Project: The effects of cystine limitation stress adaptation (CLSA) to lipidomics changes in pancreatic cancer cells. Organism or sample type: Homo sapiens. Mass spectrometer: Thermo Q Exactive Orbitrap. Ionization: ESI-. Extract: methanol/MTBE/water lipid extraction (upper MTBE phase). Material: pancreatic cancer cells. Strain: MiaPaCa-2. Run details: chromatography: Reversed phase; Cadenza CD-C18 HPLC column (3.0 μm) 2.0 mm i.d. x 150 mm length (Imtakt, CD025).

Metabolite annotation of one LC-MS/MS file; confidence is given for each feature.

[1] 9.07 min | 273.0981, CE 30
{57.0344 14 [C3H5O-]; 59.0137 54 [C2H3O2-]; 69.0369 16; 73.0296 6 [C3H5O2-]; 87.0094 39 [C3H3O3-]; 97.0669 4; 99.0461 4; 113.0619 7 [C6H9O2-]; 125.0981 6 [C8H13O-]; 143.0725 3; 158.9519 3; 169.0090 9; 169.0879 28 [C9H13O3-]; 187.0984 6 [C9H15O4-]; 189.0153 3; 213.0775 100 [C10H13O5-]; 231.0874 4; 273.0982 71 [C12H17O7- precursor]}
ID: Composition C12H17O7-; not identified further.

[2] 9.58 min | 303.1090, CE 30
{57.0344 91 [C3H5O-]; 59.0137 89 [C2H3O2-]; 71.0139 28 [C3H3O2-]; 87.0094 100 [C3H3O3-]; 97.0670 41 [C6H9O-]; 99.0462 61 [C5H7O2-]; 112.9867 19; 137.0618 25 [C8H9O2-]; 155.0721 39 [C8H11O3-]; 167.0335 22; 198.9997 40; 236.7879 18; 239.0931 73 [C12H15O5-]; 257.1036 31 [C12H17O6-]; 282.9821 38; 282.9996 18; 295.1439 20; 303.1089 70 [C13H19O8- precursor]}
ID: Composition C13H19O8-; not identified further.

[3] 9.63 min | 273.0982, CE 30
{57.0343 14 [C3H5O-]; 59.0137 62 [C2H3O2-]; 87.0094 35 [C3H3O3-]; 97.0670 6 [C6H9O-]; 99.0463 4; 111.0827 4; 113.0618 7 [C6H9O2-]; 125.0618 3; 125.0982 8 [C8H13O-]; 127.0411 3; 143.0725 8 [C7H11O3-]; 169.0093 12; 169.0879 26 [C9H13O3-]; 213.0776 100 [C10H13O5-]; 214.0809 3; 231.0878 4; 232.9848 4; 273.0982 73 [C12H17O7- precursor]}
ID: Composition C12H17O7-; not identified further.

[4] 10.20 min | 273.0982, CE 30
{57.0344 10 [C3H5O-]; 59.0137 49 [C2H3O2-]; 69.0370 13; 85.0299 3; 87.0094 32 [C3H3O3-]; 97.0669 6 [C6H9O-]; 99.0462 5 [C5H7O2-]; 112.9866 6; 113.0620 3; 125.0619 6 [C7H9O2-]; 125.0981 3; 169.0092 9; 169.0879 23 [C9H13O3-]; 187.0983 6 [C9H15O4-]; 213.0775 100 [C10H13O5-]; 231.0880 3; 255.1237 3; 273.0982 63 [C12H17O7- precursor]}
ID: Composition C12H17O7-; not identified further.

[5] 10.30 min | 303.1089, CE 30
{57.0343 60 [C3H5O-]; 59.0136 25 [C2H3O2-]; 61.9881 16; 87.0095 98 [C3H3O3-]; 97.0671 13; 99.0461 30 [C5H7O2-]; 101.0251 16 [C4H5O3-]; 121.0672 13; 137.0616 17 [C8H9O2-]; 155.0723 25 [C8H11O3-]; 195.1030 15 [C11H15O3-]; 198.9841 14; 198.9999 28; 219.0048 15; 239.0923 20 [C12H15O5-]; 257.1031 27 [C12H17O6-]; 262.2941 13; 303.1095 100 [C13H19O8- precursor]}
ID: Composition C13H19O8-; not identified further.

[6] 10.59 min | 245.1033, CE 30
{57.0344 6 [C3H5O-]; 59.0137 29 [C2H3O2-]; 68.9986 6 [C3HO2-]; 87.0094 100 [C3H3O3-]; 97.0669 5 [C6H9O-]; 99.0464 5; 113.0619 3; 127.0412 3; 139.0774 3; 143.0723 17 [C7H11O3-]; 180.9903 26; 183.1034 19 [C10H15O3-]; 185.0827 33 [C9H13O4-]; 201.0775 4 [C9H13O5-]; 201.1142 12 [C10H17O4-]; 204.9899 6; 224.9966 3; 245.1033 40 [C11H17O6- precursor]}
ID: Composition C11H17O6-; not identified further.

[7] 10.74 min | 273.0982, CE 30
{57.0344 13 [C3H5O-]; 59.0137 50 [C2H3O2-]; 87.0094 43 [C3H3O3-]; 97.0669 5 [C6H9O-]; 99.0462 3; 111.0826 3; 113.0619 6 [C6H9O2-]; 125.0618 3; 125.0981 8 [C8H13O-]; 127.0411 8 [C6H7O3-]; 169.0090 7; 169.0878 21 [C9H13O3-]; 187.0986 6 [C9H15O4-]; 189.0152 4; 213.0775 100 [C10H13O5-]; 214.0809 4; 231.0880 6 [C10H15O6-]; 273.0981 67 [C12H17O7- precursor]}
ID: Composition C12H17O7-; not identified further.

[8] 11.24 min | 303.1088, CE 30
{57.0344 46 [C3H5O-]; 59.0137 44 [C2H3O2-]; 61.9883 20; 73.0297 15 [C3H5O2-]; 85.0301 23 [C4H5O2-]; 87.0094 100 [C3H3O3-]; 99.0462 22 [C5H7O2-]; 112.9868 15; 113.0619 13 [C6H9O2-]; 127.0410 13 [C6H7O3-]; 137.0617 17 [C8H9O2-]; 139.0776 15 [C8H11O2-]; 155.0725 16 [C8H11O3-]; 199.0000 18; 239.0929 23 [C12H15O5-]; 257.1033 41 [C12H17O6-]; 283.0004 14; 303.1091 63 [C13H19O8- precursor]}
ID: Composition C13H19O8-; not identified further.

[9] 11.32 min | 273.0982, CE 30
{57.0344 13 [C3H5O-]; 59.0137 56 [C2H3O2-]; 83.0507 3; 85.0301 3; 87.0094 31 [C3H3O3-]; 97.0669 6 [C6H9O-]; 99.0463 8; 111.0827 3; 113.0620 7; 125.0620 3; 127.0412 6 [C6H7O3-]; 169.0092 12; 169.0880 23 [C9H13O3-]; 187.0985 9 [C9H15O4-]; 189.0154 4; 213.0775 100 [C10H13O5-]; 231.0881 7 [C10H15O6-]; 273.0981 76 [C12H17O7- precursor]}
ID: Composition C12H17O7-; not identified further.

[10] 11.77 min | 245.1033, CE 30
{57.0343 6 [C3H5O-]; 59.0137 26 [C2H3O2-]; 73.0297 5 [C3H5O2-]; 83.0507 4 [C5H7O-]; 87.0094 100 [C3H3O3-]; 97.0668 7 [C6H9O-]; 99.0462 5 [C5H7O2-]; 143.0723 12 [C7H11O3-]; 173.0462 5 [C7H9O5-]; 180.9902 51; 183.1034 15 [C10H15O3-]; 185.0826 32 [C9H13O4-]; 187.0983 5 [C9H15O4-]; 201.0774 5 [C9H13O5-]; 201.1138 7 [C10H17O4-]; 204.9905 7; 224.9970 4; 245.1032 45 [C11H17O6- precursor]}
ID: Composition C11H17O6-; not identified further.

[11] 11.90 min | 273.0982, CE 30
{57.0344 24 [C3H5O-]; 59.0137 100 [C2H3O2-]; 87.0094 44 [C3H3O3-]; 87.0458 5 [C4H7O2-]; 97.0669 9 [C6H9O-]; 99.0463 6; 109.0668 5 [C7H9O-]; 111.0828 8; 113.0619 9 [C6H9O2-]; 125.0618 8 [C7H9O2-]; 125.0981 8 [C8H13O-]; 127.0411 15 [C6H7O3-]; 169.0088 10; 169.0879 23 [C9H13O3-]; 189.0155 5; 213.0775 93 [C10H13O5-]; 231.0876 9 [C10H15O6-]; 273.0982 53 [C12H17O7- precursor]}
ID: Composition C12H17O7-; not identified further.

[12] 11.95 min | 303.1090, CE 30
{57.0344 50 [C3H5O-]; 59.0137 48 [C2H3O2-]; 73.0297 13 [C3H5O2-]; 87.0094 100 [C3H3O3-]; 97.0669 15 [C6H9O-]; 99.0462 23 [C5H7O2-]; 111.0462 11 [C6H7O2-]; 137.0617 12 [C8H9O2-]; 145.0516 11 [C6H9O4-]; 155.0723 33 [C8H11O3-]; 195.1032 26 [C11H15O3-]; 198.9995 29; 219.0051 10; 239.0930 26 [C12H15O5-]; 241.1085 14 [C12H17O5-]; 242.9893 12; 257.1034 16 [C12H17O6-]; 303.1088 99 [C13H19O8- precursor]}
ID: Composition C13H19O8-; not identified further.

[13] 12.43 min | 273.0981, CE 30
{57.0344 17 [C3H5O-]; 59.0137 49 [C2H3O2-]; 61.9882 3; 87.0094 35 [C3H3O3-]; 97.0669 6 [C6H9O-]; 99.0462 6 [C5H7O2-]; 113.0618 3; 125.0981 6 [C8H13O-]; 127.0411 7 [C6H7O3-]; 169.0092 11; 169.0881 25 [C9H13O3-]; 187.0983 6 [C9H15O4-]; 204.9741 3; 208.9851 3; 213.0775 100 [C10H13O5-]; 231.0881 6 [C10H15O6-]; 252.9907 3; 273.0982 76 [C12H17O7- precursor]}
ID: Composition C12H17O7-; not identified further.

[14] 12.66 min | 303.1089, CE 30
{57.0344 46 [C3H5O-]; 59.0137 24 [C2H3O2-]; 71.0140 17 [C3H3O2-]; 87.0094 100 [C3H3O3-]; 97.0668 19 [C6H9O-]; 99.0462 16 [C5H7O2-]; 111.0460 12 [C6H7O2-]; 127.0413 13; 137.0619 20 [C8H9O2-]; 155.0723 16 [C8H11O3-]; 168.8298 12; 195.1033 16 [C11H15O3-]; 198.9994 40; 219.0061 14; 239.0922 12 [C12H15O5-]; 257.1030 51 [C12H17O6-]; 282.9807 16; 303.1089 84 [C13H19O8- precursor]}
ID: Composition C13H19O8-; not identified further.

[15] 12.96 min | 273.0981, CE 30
{57.0343 14 [C3H5O-]; 59.0137 62 [C2H3O2-]; 69.9493 8; 85.0302 6 [C4H5O2-]; 87.0094 31 [C3H3O3-]; 97.0669 9 [C6H9O-]; 99.0464 4; 112.9866 4; 125.0618 3; 127.0413 8; 169.0088 11; 169.0879 25 [C9H13O3-]; 187.0983 7 [C9H15O4-]; 208.9852 3; 213.0775 100 [C10H13O5-]; 231.0877 7 [C10H15O6-]; 232.9846 6; 273.0981 70 [C12H17O7- precursor]}
ID: Composition C12H17O7-; not identified further.

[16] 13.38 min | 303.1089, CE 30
{57.0344 41 [C3H5O-]; 59.0137 51 [C2H3O2-]; 85.0301 13 [C4H5O2-]; 87.0094 100 [C3H3O3-]; 99.0462 40 [C5H7O2-]; 111.0461 12 [C6H7O2-]; 115.0409 11 [C5H7O3-]; 137.0618 18 [C8H9O2-]; 143.0726 12; 155.0724 19 [C8H11O3-]; 177.0930 14 [C11H13O2-]; 195.1032 18 [C11H15O3-]; 198.9997 38; 239.0937 15 [C12H15O5-]; 242.9887 13; 257.1037 22 [C12H17O6-]; 282.9816 16; 303.1088 87 [C13H19O8- precursor]}
ID: Composition C13H19O8-; not identified further.

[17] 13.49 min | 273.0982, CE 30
{57.0344 12 [C3H5O-]; 59.0137 42 [C2H3O2-]; 85.0301 4; 87.0094 45 [C3H3O3-]; 97.0669 5 [C6H9O-]; 99.0462 4; 113.0620 4; 125.0619 4 [C7H9O2-]; 125.0983 4; 127.0412 7 [C6H7O3-]; 167.0722 4; 169.0089 6; 169.0879 27 [C9H13O3-]; 185.0827 4; 187.0985 5 [C9H15O4-]; 213.0775 100 [C10H13O5-]; 231.0877 5 [C10H15O6-]; 273.0982 67 [C12H17O7- precursor]}
ID: Composition C12H17O7-; not identified further.

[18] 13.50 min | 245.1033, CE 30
{57.0344 5 [C3H5O-]; 59.0137 24 [C2H3O2-]; 87.0094 100 [C3H3O3-]; 97.0669 5 [C6H9O-]; 99.0463 6; 113.0620 5; 127.0410 3; 139.0775 4; 143.0723 11 [C7H11O3-]; 180.9902 35; 183.1033 16 [C10H15O3-]; 185.0827 32 [C9H13O4-]; 201.0777 5 [C9H13O5-]; 201.1139 10 [C10H17O4-]; 204.9906 5; 224.9969 3; 227.0929 3; 245.1033 39 [C11H17O6- precursor]}
ID: Composition C11H17O6-; not identified further.

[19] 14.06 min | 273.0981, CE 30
{57.0344 12 [C3H5O-]; 59.0137 60 [C2H3O2-]; 69.9504 5; 69.9522 3; 85.0301 3; 87.0094 32 [C3H3O3-]; 97.0669 7 [C6H9O-]; 113.0618 8 [C6H9O2-]; 125.0982 6 [C8H13O-]; 127.0412 10 [C6H7O3-]; 169.0092 18; 169.0881 21 [C9H13O3-]; 187.0980 6 [C9H15O4-]; 204.9735 3; 213.0775 100 [C10H13O5-]; 231.0879 6 [C10H15O6-]; 232.9845 3; 273.0981 59 [C12H17O7- precursor]}
ID: Composition C12H17O7-; not identified further.

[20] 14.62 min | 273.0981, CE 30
{57.0344 12 [C3H5O-]; 59.0137 65 [C2H3O2-]; 85.0301 4; 87.0094 33 [C3H3O3-]; 97.0670 6 [C6H9O-]; 99.0463 4; 113.0620 8; 125.0982 4; 142.9935 3; 143.0721 7 [C7H11O3-]; 169.0088 12; 169.0878 24 [C9H13O3-]; 189.0154 6; 213.0775 100 [C10H13O5-]; 226.9981 3; 232.9840 5; 252.9908 6; 273.0981 73 [C12H17O7- precursor]}
ID: Composition C12H17O7-; not identified further.

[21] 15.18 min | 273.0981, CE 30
{57.0344 22 [C3H5O-]; 59.0137 72 [C2H3O2-]; 73.0296 8 [C3H5O2-]; 87.0094 39 [C3H3O3-]; 97.0669 7 [C6H9O-]; 99.0462 7 [C5H7O2-]; 101.0254 4; 113.0619 7 [C6H9O2-]; 125.0984 7; 127.0412 8 [C6H7O3-]; 143.0723 6 [C7H11O3-]; 169.0090 16; 169.0878 28 [C9H13O3-]; 187.0983 7 [C9H15O4-]; 189.0151 8; 213.0775 100 [C10H13O5-]; 231.0876 6 [C10H15O6-]; 273.0981 75 [C12H17O7- precursor]}
ID: Composition C12H17O7-; not identified further.

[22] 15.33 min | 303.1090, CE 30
{57.0344 25 [C3H5O-]; 59.0136 52 [C2H3O2-]; 61.9883 23; 87.0095 100 [C3H3O3-]; 97.0670 21; 99.0462 38 [C5H7O2-]; 101.0252 18 [C4H5O3-]; 113.0619 16; 127.0411 21 [C6H7O3-]; 155.0724 23 [C8H11O3-]; 198.9995 19; 219.0054 18; 222.9825 18; 239.0930 41 [C12H15O5-]; 242.9888 20; 257.1035 21 [C12H17O6-]; 282.9815 18; 303.1090 52 [C13H19O8- precursor]}
ID: Composition C13H19O8-; not identified further.

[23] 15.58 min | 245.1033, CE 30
{57.0344 8 [C3H5O-]; 59.0137 27 [C2H3O2-]; 71.0140 8 [C3H3O2-]; 73.0297 3; 87.0095 100 [C3H3O3-]; 97.0668 6 [C6H9O-]; 99.0462 8 [C5H7O2-]; 113.0619 3; 129.0568 6 [C6H9O3-]; 143.0723 9 [C7H11O3-]; 180.9903 79; 183.1034 18 [C10H15O3-]; 185.0827 31 [C9H13O4-]; 201.0781 2; 201.1140 8 [C10H17O4-]; 204.9902 14; 224.9971 8; 245.1034 41 [C11H17O6- precursor]}
ID: Composition C11H17O6-; not identified further.

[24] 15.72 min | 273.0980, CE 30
{57.0344 18 [C3H5O-]; 59.0137 63 [C2H3O2-]; 87.0094 34 [C3H3O3-]; 97.0669 9 [C6H9O-]; 99.0463 8; 113.0620 8; 125.0981 6 [C8H13O-]; 127.0412 10 [C6H7O3-]; 143.0724 3; 169.0091 15; 169.0879 27 [C9H13O3-]; 187.0985 3; 189.0156 6; 204.9736 3; 213.0775 100 [C10H13O5-]; 231.0877 3; 232.9847 6; 273.0981 76 [C12H17O7- precursor]}
ID: Composition C12H17O7-; not identified further.

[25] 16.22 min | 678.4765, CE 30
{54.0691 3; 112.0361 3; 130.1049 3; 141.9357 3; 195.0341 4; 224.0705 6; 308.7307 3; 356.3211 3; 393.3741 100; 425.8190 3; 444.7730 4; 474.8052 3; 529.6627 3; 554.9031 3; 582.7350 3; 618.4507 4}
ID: Unknown.

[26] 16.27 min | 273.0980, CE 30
{57.0344 15 [C3H5O-]; 59.0137 67 [C2H3O2-]; 71.0139 6 [C3H3O2-]; 87.0094 37 [C3H3O3-]; 97.0670 8 [C6H9O-]; 99.0463 7; 113.0620 6; 125.0982 7 [C8H13O-]; 127.0413 7; 143.0723 3; 169.0091 15; 169.0880 24 [C9H13O3-]; 187.0984 7 [C9H15O4-]; 189.0155 3; 212.9990 3; 213.0775 100 [C10H13O5-]; 226.9979 6; 273.0981 64 [C12H17O7- precursor]}
ID: Composition C12H17O7-; not identified further.

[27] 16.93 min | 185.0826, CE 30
{59.0136 6 [C2H3O2-]; 83.0507 5 [C5H7O-]; 87.0094 35 [C3H3O3-]; 97.0669 13 [C6H9O-]; 123.0462 5 [C7H7O2-]; 123.0827 16; 125.0982 5; 127.0410 6 [C6H7O3-]; 141.0566 4; 141.0931 100 [C8H13O2-]; 142.0964 2; 167.0722 2; 185.0826 29 [C9H13O4- precursor]}
ID: C9H13O4-; most likely C9H14O4 as [M-H]-. No structure assigned.

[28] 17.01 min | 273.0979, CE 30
{57.0344 20 [C3H5O-]; 59.0137 78 [C2H3O2-]; 83.0508 3; 87.0094 56 [C3H3O3-]; 95.0511 3; 97.0669 4 [C6H9O-]; 111.0827 4; 113.0620 8; 125.0618 3; 127.0412 9 [C6H7O3-]; 143.0721 8 [C7H11O3-]; 169.0092 18; 169.0877 22 [C9H13O3-]; 185.0826 4 [C9H13O4-]; 189.0155 10; 192.9922 4; 213.0775 100 [C10H13O5-]; 273.0981 55 [C12H17O7- precursor]}
ID: Composition C12H17O7-; not identified further.

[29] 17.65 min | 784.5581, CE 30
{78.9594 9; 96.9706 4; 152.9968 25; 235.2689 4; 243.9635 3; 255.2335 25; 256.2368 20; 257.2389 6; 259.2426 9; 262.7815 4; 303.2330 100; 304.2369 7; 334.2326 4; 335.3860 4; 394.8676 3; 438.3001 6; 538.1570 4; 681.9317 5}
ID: Not annotated.
